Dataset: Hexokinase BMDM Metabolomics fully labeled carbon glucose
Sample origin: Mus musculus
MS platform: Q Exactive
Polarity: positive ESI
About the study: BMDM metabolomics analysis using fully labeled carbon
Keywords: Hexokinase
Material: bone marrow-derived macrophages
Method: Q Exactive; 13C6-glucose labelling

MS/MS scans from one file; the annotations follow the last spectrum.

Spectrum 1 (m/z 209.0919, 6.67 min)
94.0652 1.00 "C6H8N+", 120.0808 0.77, 146.0600 0.76 "C9H8NO+ loss of CH5NO2",
136.0757 0.50 "C8H10NO+ loss of C2H3NO2", 174.0548 0.48 "C10H8NO2+ loss of H2O + NH3", 122.0878 0.42,
121.0841 0.38, 120.0443 0.33 "C7H6NO+ loss of C3H7NO2", 74.0236 0.31 "C2H4NO2+",
150.0547 0.27 "C8H8NO2+ loss of C2H5NO", 118.0651 0.25 "C8H8N+ loss of C2H5NO3", 59.0494 0.24,
103.0389 0.18, 192.0654 0.18 "C10H10NO3+ loss of NH3", 87.0442 0.17,
89.0596 0.17, 103.0757 0.16, 101.0253 0.16,
165.1135 0.15, 100.0216 0.15, 99.0076 0.11 "C4H3O3+",
115.0857 0.09, 164.0705 0.09 "C9H10NO2+ loss of CH3NO", 104.0497 0.08 "C7H6N+",
147.0305 0.06, 163.0873 0.06, 121.0767 0.06,
163.1227 0.05
Spectrum 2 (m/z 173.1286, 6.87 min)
86.0965 1.00 "C5H12N+ loss of C3H5NO2", 87.0998 0.45, 129.1015 0.27 "C6H13N2O+ loss of C2H4O",
88.1032 0.24, 116.0706 0.23 "C5H10NO2+ loss of C3H7N", 70.0652 0.21 "C4H8N+",
134.1068 0.10, 60.0560 0.09, 98.0601 0.08 "C5H8NO+ loss of C3H9NO",
69.0700 0.05 "C5H9+", 130.0977 0.05, 88.0970 0.05
Spectrum 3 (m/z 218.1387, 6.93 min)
85.0284 1.00 "C4H5O2+", 87.0324 0.56, 90.0550 0.54 "C3H8NO2+",
86.0318 0.52, 174.1309 0.43, 60.0810 0.13 "C3H10N+",
130.1138 0.12, 124.0754 0.10 "C7H10NO+ loss of C3H10O3", 89.0345 0.09,
72.0443 0.09 "C3H6NO+", 161.0701 0.08, 86.0964 0.08 "C5H12N+",
184.0970 0.08 "C9H14NO3+ loss of CH6O", 116.0341 0.08 "C4H6NO3+", 98.0234 0.08 "C4H4NO2+",
69.0698 0.08 "C5H9+", 202.1073 0.07 "C9H16NO4+ loss of CH4", 142.0863 0.06 "C7H12NO2+ loss of C3H8O2",
103.0753 0.06 "C5H11O2+", 85.0647 0.06 "C5H9O+", 118.0684 0.05,
84.0805 0.05 "C5H10N+", 106.0686 0.04, 105.0605 0.04,
59.0493 0.04 "C3H7O+"
Spectrum 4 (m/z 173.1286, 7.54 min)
72.0809 1.00 "C4H10N+", 70.0652 0.52 "C4H8N+", 116.0707 0.50 "C5H10NO2+ loss of C3H7N",
60.0559 0.26, 86.0964 0.21 "C5H12N+ loss of C3H5NO2", 98.0601 0.21 "C5H8NO+ loss of C3H9NO",
129.1015 0.19 "C6H13N2O+ loss of C2H4O", 87.0998 0.09, 130.0977 0.09,
158.0941 0.08, 101.0709 0.08 "C4H9N2O+ loss of C4H8O", 115.0502 0.05 "C4H7N2O2+ loss of C4H10",
55.0545 0.05 "C4H7+", 157.1071 0.05, 88.1031 0.05,
88.0214 0.04
Spectrum 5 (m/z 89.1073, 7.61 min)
72.0809 1.00 "C4H10N+ loss of NH3", 72.0445 0.26, 71.0604 0.05
Spectrum 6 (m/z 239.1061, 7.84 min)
131.1180 1.00 "C6H15N2O+", 88.0757 0.36 "C4H10NO+", 112.0995 0.19,
154.0331 0.17, 84.0808 0.11 "C5H10N+", 70.0653 0.10 "C4H8N+",
194.0508 0.08, 133.1221 0.07, 128.0937 0.07,
143.1175 0.06 "C7H15N2O+ loss of CH4O3S", 141.1382 0.05, 223.0905 0.05
Spectrum 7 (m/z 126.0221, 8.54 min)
126.0220 1.00 "C2H8NO3S+ precursor", 108.0115 0.57 "C2H6NO2S+ loss of H2O", 84.9111 0.28,
108.0443 0.09, 83.0854 0.07, 61.9543 0.05,
50.9942 0.04
Spectrum 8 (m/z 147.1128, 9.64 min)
84.0445 1.00 "C4H6NO+ loss of C2H9NO", 130.0500 0.59, 72.0808 0.16 "C4H10N+ loss of C2H5NO2",
73.0841 0.14, 147.1128 0.09 "C6H15N2O2+ precursor", 123.9647 0.07,
113.1153 0.07, 102.0549 0.05 "C4H8NO2+ loss of C2H7N", 99.0916 0.05 "C5H11N2+ loss of CH4O2",
105.9958 0.04, 104.9922 0.04

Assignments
1 (209.0919): Tentative: Kynurenine (C10H12N2O3, [M+H]+), Nc1ccccc1C(=O)CC(N)C(=O)O, or a close isomer.
2 (173.1286): Composition C8H17N2O2+; not identified further. (p = 0.98)
3 (218.1387): Composition C10H20NO4+; not identified further. (p = 1.00)
4 (173.1286): Composition C8H17N2O2+; not identified further. (p = 0.97)
5 (89.1073): Ion C4H13N2+, likely [M+H]+ of C4H12N2; structure open. Likely class: Organonitrogen compounds.
Possible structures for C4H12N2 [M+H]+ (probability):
- Putrescine, NCCCCN: 0.28
- N'-methylpropane-1,3-diamine, CNCCCN: 0.04
- 1,1-Dimethylethylenediamine, CN(C)CCN: 0.03
- not listed: 0.65
6 (239.1061): Tentative: 4-(2-Hydroxyethyl)-1-piperazineethanesulfonic acid (C8H18N2O4S, [M+H]+), O=S(=O)([O-])CCN1CC[NH+](CCO)CC1, or a close isomer. (Diazinanes)
7 (126.0221): Best structure, with high confidence: Taurine, NCCS(=O)(=O)O (C2H7NO3S, [M+H]+). Likely class: Organic sulfonic acids and derivatives. (p = 0.91).
Possible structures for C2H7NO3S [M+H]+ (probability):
- Taurine, NCCS(=O)(=O)O: 0.91
- not listed: 0.09
8 (147.1128): Composition C6H15N2O2+; not identified further.
